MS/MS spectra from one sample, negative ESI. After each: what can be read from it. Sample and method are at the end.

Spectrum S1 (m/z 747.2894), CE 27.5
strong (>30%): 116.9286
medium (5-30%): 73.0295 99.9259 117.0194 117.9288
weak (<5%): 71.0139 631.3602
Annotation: No confident match or formula.

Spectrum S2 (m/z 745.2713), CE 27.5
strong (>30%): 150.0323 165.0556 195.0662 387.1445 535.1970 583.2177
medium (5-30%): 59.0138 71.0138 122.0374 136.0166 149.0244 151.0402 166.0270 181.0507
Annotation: Ion C37H45O16-, likely [M-H]- of C37H46O16; structure open. Class: Lignan glycosides. (p = 0.99).
Peaks: 59.0138 = C2H3O2-; 71.0138 = C3H3O2-; 122.0374 = C7H6O2-•; 136.0166 = C7H4O3-•; 149.0244 = C8H5O3-; 150.0323 = C8H6O3-•; 151.0402 = C8H7O3-; 165.0556 = C9H9O3-; 166.0270 = C8H6O4-•; 181.0507 = C9H9O4-; 195.0662 = C10H11O4-

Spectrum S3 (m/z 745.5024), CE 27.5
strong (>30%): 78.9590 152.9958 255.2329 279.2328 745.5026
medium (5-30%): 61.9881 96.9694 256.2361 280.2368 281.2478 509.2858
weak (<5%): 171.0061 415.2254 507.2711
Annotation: Head-group and chain ions give phosphatidylglycerol (or its isomer BMP): PG 16:0_18:2, C40H75O10P, [M-H]-.
Peaks: 78.9590 = O3P-; 96.9694 = H2O4P-; 152.9958 = C3H6O5P-; 255.2329 = C16H31O2-; 279.2328 = C18H31O2-; 415.2254 = C21H36O6P-; 745.5026 = precursor

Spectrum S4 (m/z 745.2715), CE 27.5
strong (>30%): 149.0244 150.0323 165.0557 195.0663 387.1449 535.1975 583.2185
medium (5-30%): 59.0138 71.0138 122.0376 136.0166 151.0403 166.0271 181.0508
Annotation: Ion C37H45O16-, likely [M-H]- of C37H46O16; structure open. (p = 0.99).
Peaks: 59.0138 = C2H3O2-; 71.0138 = C3H3O2-; 122.0376 = C7H6O2-•; 136.0166 = C7H4O3-•; 149.0244 = C8H5O3-; 150.0323 = C8H6O3-•; 151.0403 = C8H7O3-; 165.0557 = C9H9O3-; 166.0271 = C8H6O4-•; 181.0508 = C9H9O4-; 195.0663 = C10H11O4-; 387.1449 = C21H23O7-; 535.1975 = C30H31O9-; 583.2185 = C31H35O11-

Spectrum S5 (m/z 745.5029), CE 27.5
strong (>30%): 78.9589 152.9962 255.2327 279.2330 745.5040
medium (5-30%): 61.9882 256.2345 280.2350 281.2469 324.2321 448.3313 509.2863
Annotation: Level 3: PG 16:0_18:2 | C40H75O10P | [M-H]-. Chain lengths come from the fragments; sn-positions and double-bond positions are open.
Peaks: 78.9589 = O3P-; 152.9962 = C3H6O5P-; 279.2330 = C18H31O2-; 745.5040 = precursor

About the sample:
Organism listed for the study: Lycium chinense
Acquired on: Q Exactive
Study: Reference metabolome of Lycium chinense, several tissues, redundant spectra removed
